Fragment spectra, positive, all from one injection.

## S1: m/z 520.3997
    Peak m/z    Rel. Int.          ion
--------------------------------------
    485.3629           43  C31H49O4+
    253.1801           72  C15H25O3+
    235.1699           16  C15H23O2+
    203.1800           12    C15H23+
    189.1641           13    C14H21+
    175.1486           14    C13H19+
    173.1327           10    C13H17+
    163.1489           10    C12H19+
    161.1325           22    C12H17+
    161.0965           11   C11H13O+
    159.1171           20    C12H15+
    149.1330           16    C11H17+
    147.1164           22    C11H15+
    145.1015           16    C11H13+
    135.1169           28    C10H15+
    133.1013           36    C10H13+
    123.1171           28     C9H15+
    123.0808           10    C8H11O+
    121.1015           51     C9H13+
    119.0856           38     C9H11+
    111.0809           11    C7H11O+
    109.1016           52     C8H13+
    109.0654           10     C7H9O+
    107.0860           55     C8H11+
    105.0703           36      C8H9+
     95.0861          100     C7H11+
     93.0706           36      C7H9+
     91.0548           14      C7H7+
     83.0862           12     C6H11+
     81.0705           61      C6H9+
     79.0549           26      C6H7+
     69.0706           19      C5H9+
     69.0164           28
     67.0550           36      C5H7+
     57.0708           12      C4H9+
     55.0551           19      C4H7+
Interpretation: C31H54NO5+; most likely C31H50O5 as [M+NH4]+. No structure assigned. Confidence 0.94. CE 27.5.

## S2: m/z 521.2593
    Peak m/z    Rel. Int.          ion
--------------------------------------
    317.0836           46
    227.1647           16  C13H23O3+
    227.0896           42
    209.1537           27  C13H21O2+
    191.1429          100   C13H19O+
    175.0761           10  C11H11O2+
    173.1327           17    C13H17+
    153.0914           17   C9H13O2+
    153.0543            8    C8H9O3+
    151.1118           13   C10H15O+
    151.0392           13    C8H7O3+
    149.1328            7    C11H17+
    147.1172            9    C11H15+
    139.0393           12    C7H7O3+
    137.0600           25    C8H9O2+
    135.1173            7    C10H15+
    133.1009           35    C10H13+
    127.0396            7    C6H7O3+
    121.1015           13     C9H13+
    119.0864            9     C9H11+
    111.0809            8    C7H11O+
    109.1018           10     C8H13+
    107.0858           47     C8H11+
    105.0706           11      C8H9+
     97.0292            8    C5H5O2+
     95.0861           13     C7H11+
     95.0498           10     C6H7O+
     93.0706           10      C7H9+
     91.0547           10      C7H7+
     85.0289           14    C4H5O2+
     83.0500           26     C5H7O+
     81.0704           12      C6H9+
     79.0551            9      C6H7+
     73.0292            8    C3H5O2+
     69.0344           12     C4H5O+
     55.0551            9      C4H7+
Interpretation: C24H41O12+; most likely C24H40O12 as [M+H]+. No structure assigned. Confidence 0.94. CE 27.5.

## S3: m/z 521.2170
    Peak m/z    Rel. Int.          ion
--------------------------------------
    521.2165            6 C30H33O8+ (precursor)
    503.2064            7  C30H31O7+
    485.1961            3
    379.1536            3
    367.1545            3
    340.1309            2
    321.1118            3
    297.1133            3
    289.0867            2
    283.0961            4  C17H15O4+
    268.0733            2
    179.0704            4
    175.0757            4
    163.0752            3
    151.0753            6   C9H11O2+
    138.0631            3
    137.0598          100    C8H9O2+
    122.0365            8
    107.0496            3
     94.0419            4
     91.0545            2
Interpretation: The ion is C30H33O8+. Confidence 0.98. CE 27.5.

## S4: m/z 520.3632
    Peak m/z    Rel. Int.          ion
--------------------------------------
    485.3266           16  C30H45O5+
    467.3156           54  C30H43O4+
    449.3047           44  C30H41O3+
    431.2929           24
    331.2637           37  C22H35O2+
    313.2533           16   C22H33O+
    185.1319           17    C14H17+
    173.1325           18    C13H17+
    171.1166           24    C13H15+
    161.0964           16   C11H13O+
    159.1170           24    C12H15+
    157.1011           24    C12H13+
    155.0702           43   C8H11O3+
    147.1170           17    C11H15+
    145.1015           36    C11H13+
    143.0857           19    C11H11+
    137.0598           22    C8H9O2+
    135.1169           15    C10H15+
    133.1015           28    C10H13+
    131.0854           20    C10H11+
    121.1015           26     C9H13+
    119.0857           38     C9H11+
    109.1016           43     C8H13+
    109.0651           77     C7H9O+
    107.0859           55     C8H11+
    105.0703           26      C8H9+
     95.0861          100     C7H11+
     93.0705           37      C7H9+
     91.0548           20      C7H7+
     83.0861           19     C6H11+
     83.0498           15     C5H7O+
     81.0705           45      C6H9+
     79.0549           19      C6H7+
     69.0707           16      C5H9+
     67.0551           29      C5H7+
     55.0551           24      C4H7+
Interpretation: C30H50NO6+; most likely C30H46O6 as [M+NH4]+. No structure assigned. Confidence 1.00. CE 27.5.

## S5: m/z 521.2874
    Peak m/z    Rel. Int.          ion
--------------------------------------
    521.2872          100 C30H42NaO6+ (precursor)
    504.2771            2
    503.2765           21 C30H40NaO5+
    485.2658            1
    463.2445            2
    459.2875            1
    445.2343            6
    441.2769            2 C29H38NaO2+
    401.2453            1
    399.1439            1
    359.1142            2
    357.1347            1  C20H21O6+
    342.1093            3
    341.1035            1
    337.2741            2  C21H37O3+
    328.0933            1
    327.0885            1
    325.1102            1
    312.0984            1
    311.0914            1
    299.0898            1
    297.0760            1
    285.0772            1
    284.0687            1
    275.2000            1
    109.1018            1
    106.0377            1
    105.0340            3     C7H5O+
     95.0862            1
     95.0501            1
     93.0706            1
     91.0554            1
     81.0708            2      C6H9+
     69.0707            1
     67.0551            2      C5H7+
     55.0551            1
Interpretation: The ion is C30H42NaO6+. Confidence 0.90. CE 27.5.

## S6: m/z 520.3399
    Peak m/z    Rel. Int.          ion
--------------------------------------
    184.0734          100 C5H15NO4P+
    125.0000           25   C2H6O4P+
    104.1074            3
     98.9846            4     H4O4P+
     86.0971           34    C5H12N+
     71.0738            4
     60.0816            7    C3H10N+
Interpretation: LPC 18:2, C26H50NO7P, [M+H]+; lysophosphatidylcholine by its class-specific fragments. CE 27.5.

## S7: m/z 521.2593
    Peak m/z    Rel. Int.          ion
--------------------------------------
    317.0836           46
    227.1647           16  C13H23O3+
    227.0896           42
    209.1537           27  C13H21O2+
    191.1429          100   C13H19O+
    175.0761           10  C11H11O2+
    173.1327           17    C13H17+
    153.0914           17   C9H13O2+
    153.0543            8    C8H9O3+
    151.1118           13   C10H15O+
    151.0392           13    C8H7O3+
    149.1328            7    C11H17+
    147.1172            9    C11H15+
    139.0393           12    C7H7O3+
    137.0600           25    C8H9O2+
    135.1173            7    C10H15+
    133.1009           35    C10H13+
    127.0396            7    C6H7O3+
    121.1015           13     C9H13+
    119.0864            9     C9H11+
    111.0809            8    C7H11O+
    109.1018           10     C8H13+
    107.0858           47     C8H11+
    105.0706           11      C8H9+
     97.0292            8    C5H5O2+
     95.0861           13     C7H11+
     95.0498           10     C6H7O+
     93.0706           10      C7H9+
     91.0547           10      C7H7+
     85.0289           14    C4H5O2+
     83.0500           26     C5H7O+
     81.0704           12      C6H9+
     79.0551            9      C6H7+
     73.0292            8    C3H5O2+
     69.0344           12     C4H5O+
     55.0551            9      C4H7+
Interpretation: C24H41O12+; most likely C24H40O12 as [M+H]+. No structure assigned. Confidence 0.94. CE 27.5.

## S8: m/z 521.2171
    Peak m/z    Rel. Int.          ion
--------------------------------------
    521.2169            8 C30H33O8+ (precursor)
    503.2065            9  C30H31O7+
    485.1953            3
    379.1537            4
    361.1451            2
    283.0967            5  C17H15O4+
    268.0724            2
    179.0704            5  C10H11O3+
    175.0754            4  C11H11O2+
    151.0756            5   C9H11O2+
    138.0633            2
    137.0598          100    C8H9O2+
    122.0365            8
     94.0420            4
     91.0549            2
Interpretation: The ion is C30H33O8+. Confidence 0.98. CE 27.5.

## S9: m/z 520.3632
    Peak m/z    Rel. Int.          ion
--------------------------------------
    503.2796           15
    467.3159           65  C30H43O4+
    449.3054           45  C30H41O3+
    431.2964           23  C30H39O2+
    331.2635           47  C22H35O2+
    313.2503           17
    197.1324           15    C15H17+
    189.1643           26    C14H21+
    185.1327           18    C14H17+
    183.1167           15    C14H15+
    173.1317           15
    171.1171           23    C13H15+
    161.0958           19   C11H13O+
    159.1172           22    C12H15+
    157.1013           28    C12H13+
    155.0704           53   C8H11O3+
    147.1168           16    C11H15+
    145.1013           34    C11H13+
    143.0853           15    C11H11+
    137.0596           22    C8H9O2+
    135.1171           15    C10H15+
    133.1013           36    C10H13+
    121.1015           23     C9H13+
    119.0860           35     C9H11+
    109.1015           35     C8H13+
    109.0652           86     C7H9O+
    107.0861           40     C8H11+
    105.0705           21      C8H9+
     95.0861          100     C7H11+
     93.0705           30      C7H9+
     91.0547           16      C7H7+
     81.0706           40      C6H9+
     79.0550           18      C6H7+
     69.0707           14      C5H9+
     67.0551           36      C5H7+
     55.0551           25      C4H7+
Interpretation: C30H50NO6+; most likely C30H46O6 as [M+NH4]+. No structure assigned. Confidence 1.00. CE 27.5.

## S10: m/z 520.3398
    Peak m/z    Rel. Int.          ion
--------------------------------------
    520.3398           20 C26H51NO7P+ (precursor)
    502.3290            7 C26H49NO6P+
    184.0734          100 C5H15NO4P+
    125.0000           30   C2H6O4P+
    104.1074          100   C5H14NO+
     98.9847            5     H4O4P+
     95.0861            2
     86.0971           55    C5H12N+
     81.0706            3
     71.0738            8
     67.0551            3
     60.0816           19    C3H10N+
Interpretation: [M+H]+ of LPC 18:2, C26H50NO7P (rule-based lipid annotation). Double-bond position and branching are not determined. CE 27.5.

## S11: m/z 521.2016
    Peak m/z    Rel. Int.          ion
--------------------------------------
    460.4306           10
    365.1408           10
    323.1270           21
    305.2476           25
    293.1189           13
    252.0105           11
    219.1014           13  C13H15O3+
    189.0907           12  C12H13O2+
    175.0751           13  C11H11O2+
    161.0599           26   C10H9O2+
    151.0760           15   C9H11O2+
    151.0390           28    C8H7O3+
    149.1326           26    C11H17+
    149.0600           26    C9H9O2+
    145.0647           12    C10H9O+
    143.0854           11    C11H11+
    137.0598           75    C8H9O2+
    135.0441          100    C8H7O2+
    133.0648           26     C9H9O+
    131.0493           20     C9H7O+
    129.0697           11     C10H9+
    123.0441           13    C7H7O2+
    121.1013           15     C9H13+
    119.0854           26     C9H11+
    119.0498           10     C8H7O+
    109.1021           15     C8H13+
    109.0647           12     C7H9O+
    107.0860           23     C8H11+
    105.0703           30      C8H9+
    103.0547           13      C8H7+
     95.0859           32     C7H11+
     93.0706           29      C7H9+
     91.0548           28      C7H7+
     83.0498           11     C5H7O+
     81.0706           33      C6H9+
     79.0549           24      C6H7+
Interpretation: C26H33O11+; most likely C26H32O11 as [M+H]+. No structure assigned. Confidence 0.94. CE 27.5.

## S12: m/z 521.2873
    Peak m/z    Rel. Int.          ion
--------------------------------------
    521.2873          100 C30H42NaO6+ (precursor)
    504.2806            1
    503.2767           15 C30H40NaO5+
    485.2653            3
    463.2459            1 C27H36NaO5+
    459.2878            2 C29H40NaO3+
    445.2354            3 C27H34NaO4+
    441.2768            3 C29H38NaO2+
    385.2151            1 C25H30NaO2+
Interpretation: C30H42NaO6+; most likely C30H42O6 as [M+Na]+. No structure assigned. Confidence 0.96. CE 27.5.

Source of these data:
Organism listed for the study: Schisandra chinensis
Acquired on: Q Exactive
Project: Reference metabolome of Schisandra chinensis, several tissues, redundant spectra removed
